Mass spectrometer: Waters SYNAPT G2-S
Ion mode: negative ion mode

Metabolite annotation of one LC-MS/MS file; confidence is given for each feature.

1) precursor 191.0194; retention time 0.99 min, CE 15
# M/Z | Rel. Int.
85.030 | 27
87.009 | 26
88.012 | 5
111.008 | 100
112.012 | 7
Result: C6H8O7, seen as [M-H]-. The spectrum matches Citric acid, O=C(O)CC(O)(CC(=O)O)C(=O)O (MSI level 2). Class: Organic acids and derivatives > Carboxylic acids and derivatives.
Peak assignments: 85.030 = C4H5O2-; 87.009 = C3H3O3-; 111.008 = C5H3O3- (loss of CH4O4)

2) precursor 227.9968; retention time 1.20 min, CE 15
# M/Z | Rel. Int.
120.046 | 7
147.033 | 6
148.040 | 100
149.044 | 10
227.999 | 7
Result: Composition C8H6NO5S-; not identified further. Estimated probability 1.00.
Peak assignments: 120.046 = C7H6NO-; 148.040 = C8H6NO2- (loss of SO3); 227.999 = C8H6NO5S- precursor

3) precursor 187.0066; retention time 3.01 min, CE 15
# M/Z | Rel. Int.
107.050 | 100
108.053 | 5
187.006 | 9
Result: Composition C7H7O4S-; not identified further. Class: Organic sulfuric acids and derivatives. Estimated probability 1.00.
Peak assignments: 107.050 = C7H7O- (loss of SO3); 187.006 = C7H7O4S- precursor

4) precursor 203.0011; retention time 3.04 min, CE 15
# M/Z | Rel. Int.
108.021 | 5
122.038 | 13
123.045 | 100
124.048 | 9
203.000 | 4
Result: Ion C7H7O5S-, likely [M-H]- of C7H8O5S; structure open. Class: Organic sulfuric acids and derivatives. Estimated probability 0.98.
Peak assignments: 123.045 = C7H7O2- (loss of SO3)
Ranked candidates for C7H8O5S [M-H]-: 2-Methoxyphenol sulfate, COc1ccccc1OS(=O)(=O)O: 26%; 3-Methoxyphenol sulfate, COc1cccc(OS(=O)(=O)O)c1: 7%; none of these: 67%

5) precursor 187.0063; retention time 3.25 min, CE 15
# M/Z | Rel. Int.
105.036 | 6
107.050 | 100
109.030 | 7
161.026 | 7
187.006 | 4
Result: Ion C7H7O4S-, likely [M-H]- of C7H8O4S; structure open. Estimated probability 0.95.
Peak assignments: 105.036 = C7H5O- (loss of H2O3S); 107.050 = C7H7O- (loss of SO3); 109.030 = C6H5O2- (loss of CH2O2S); 187.006 = C7H7O4S- precursor
Ranked candidates for C7H8O4S [M-H]-: p-Cresol sulfate, Cc1ccc(OS(=O)(=O)O)cc1: 10%; o-cresol sulfate, Cc1ccccc1OS(=O)(=O)O: 5%; none of these: 85%

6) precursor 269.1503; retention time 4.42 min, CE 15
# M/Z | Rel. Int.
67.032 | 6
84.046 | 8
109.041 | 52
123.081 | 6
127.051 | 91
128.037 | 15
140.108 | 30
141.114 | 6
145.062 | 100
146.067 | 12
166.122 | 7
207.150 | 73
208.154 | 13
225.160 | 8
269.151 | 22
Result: Ion C13H21N2O4-, likely [M-H]- of C13H22N2O4; structure open. Class: Carboxylic acids and derivatives. Estimated probability 0.98.
Peak assignments: 84.046 = C4H6NO-; 109.041 = C5H5N2O-; 123.081 = C8H11O-; 127.051 = C5H7N2O2-; 140.108 = C8H14NO-; 145.062 = C5H9N2O3-; 207.150 = C12H19N2O- (loss of CH2O3); 225.160 = C12H21N2O2- (loss of CO2); 269.151 = C13H21N2O4- precursor

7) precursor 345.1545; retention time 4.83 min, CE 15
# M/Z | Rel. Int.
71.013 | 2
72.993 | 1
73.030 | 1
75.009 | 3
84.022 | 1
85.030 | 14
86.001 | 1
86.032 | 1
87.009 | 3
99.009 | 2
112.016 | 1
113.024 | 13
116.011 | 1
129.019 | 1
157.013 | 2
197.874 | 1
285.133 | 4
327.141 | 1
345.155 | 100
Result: Composition C16H25O8-; not identified further. Estimated probability 0.99.
Peak assignments: 71.013 = C3H3O2-; 72.993 = C2HO3-; 73.030 = C3H5O2-; 75.009 = C2H3O3-; 85.030 = C4H5O2-; 87.009 = C3H3O3-; 99.009 = C4H3O3-; 113.024 = C5H5O3-; 129.019 = C5H5O4-; 157.013 = C6H5O5-; 285.133 = C14H21O6- (loss of C2H4O2); 345.155 = C16H25O8- precursor

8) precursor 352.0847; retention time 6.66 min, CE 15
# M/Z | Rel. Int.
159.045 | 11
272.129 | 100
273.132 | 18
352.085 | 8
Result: Ion C16H18NO6S-, likely [M-H]- of C16H19NO6S; structure open. Estimated probability 0.95.
Peak assignments: 159.045 = C10H7O2-; 272.129 = C16H18NO3- (loss of SO3); 352.085 = C16H18NO6S- precursor

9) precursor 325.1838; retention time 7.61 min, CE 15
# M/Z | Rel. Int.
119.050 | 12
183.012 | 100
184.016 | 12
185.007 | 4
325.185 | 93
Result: Ion C18H29O3S-, likely [M-H]- of C18H30O3S; structure open. Class: Benzene and substituted derivatives. Estimated probability 0.99.
Peak assignments: 119.050 = C8H7O-; 183.012 = C8H7O3S-; 325.185 = C18H29O3S- precursor
Ranked candidates for C18H30O3S [M-H]-: 4-dodecan-6-ylbenzenesulfonic acid, CCCCCCC(CCCCC)c1ccc(S(=O)(=O)O)cc1: 24%; 4-dodecan-3-ylbenzenesulfonic acid, CCCCCCCCCC(CC)c1ccc(S(=O)(=O)O)cc1: 13%; 4-dodecan-5-ylbenzenesulfonic acid, CCCCCCCC(CCCC)c1ccc(S(=O)(=O)O)cc1: 11%; Dodecylbenzenesulfonic acid, CCCCCCCCCCCCc1ccc(S(=O)(=O)O)cc1: 5%; 4-dodecan-4-ylbenzenesulfonic acid, CCCCCCCCC(CCC)c1ccc(S(=O)(=O)O)cc1: 4%; none of these: 43%

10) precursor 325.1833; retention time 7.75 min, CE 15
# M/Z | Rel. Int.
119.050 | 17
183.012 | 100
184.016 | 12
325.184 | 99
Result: Ion C18H29O3S-, likely [M-H]- of C18H30O3S; structure open. Class: Benzene and substituted derivatives. Estimated probability 1.00.
Peak assignments: 119.050 = C8H7O-; 183.012 = C8H7O3S-; 325.184 = C18H29O3S- precursor
Ranked candidates for C18H30O3S [M-H]-: 4-dodecan-6-ylbenzenesulfonic acid, CCCCCCC(CCCCC)c1ccc(S(=O)(=O)O)cc1: 24%; 4-dodecan-3-ylbenzenesulfonic acid, CCCCCCCCCC(CC)c1ccc(S(=O)(=O)O)cc1: 13%; 4-dodecan-5-ylbenzenesulfonic acid, CCCCCCCC(CCCC)c1ccc(S(=O)(=O)O)cc1: 11%; Dodecylbenzenesulfonic acid, CCCCCCCCCCCCc1ccc(S(=O)(=O)O)cc1: 5%; 4-dodecan-4-ylbenzenesulfonic acid, CCCCCCCCC(CCC)c1ccc(S(=O)(=O)O)cc1: 4%; none of these: 43%

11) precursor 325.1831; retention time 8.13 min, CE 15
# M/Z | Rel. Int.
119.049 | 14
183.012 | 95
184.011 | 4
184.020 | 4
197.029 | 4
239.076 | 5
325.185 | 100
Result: Ion C18H29O3S-, likely [M-H]- of C18H30O3S; structure open. Class: Benzene and substituted derivatives. Estimated probability 0.98.
Peak assignments: 119.049 = C8H7O-; 183.012 = C8H7O3S-; 197.029 = C9H9O3S-; 239.076 = C12H15O3S- (loss of C6H14); 325.185 = C18H29O3S- precursor
Ranked candidates for C18H30O3S [M-H]-: 4-dodecan-6-ylbenzenesulfonic acid, CCCCCCC(CCCCC)c1ccc(S(=O)(=O)O)cc1: 24%; 4-dodecan-3-ylbenzenesulfonic acid, CCCCCCCCCC(CC)c1ccc(S(=O)(=O)O)cc1: 13%; 4-dodecan-5-ylbenzenesulfonic acid, CCCCCCCC(CCCC)c1ccc(S(=O)(=O)O)cc1: 11%; Dodecylbenzenesulfonic acid, CCCCCCCCCCCCc1ccc(S(=O)(=O)O)cc1: 5%; 4-dodecan-4-ylbenzenesulfonic acid, CCCCCCCCC(CCC)c1ccc(S(=O)(=O)O)cc1: 4%; none of these: 43%

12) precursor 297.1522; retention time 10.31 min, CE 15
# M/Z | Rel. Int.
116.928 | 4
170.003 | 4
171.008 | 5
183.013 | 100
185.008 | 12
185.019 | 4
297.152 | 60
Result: Ion C16H25O3S-, likely [M-H]- of C16H26O3S; structure open. Class: Benzene and substituted derivatives. Estimated probability 0.98.
Peak assignments: 183.013 = C8H7O3S-; 297.152 = C16H25O3S- precursor
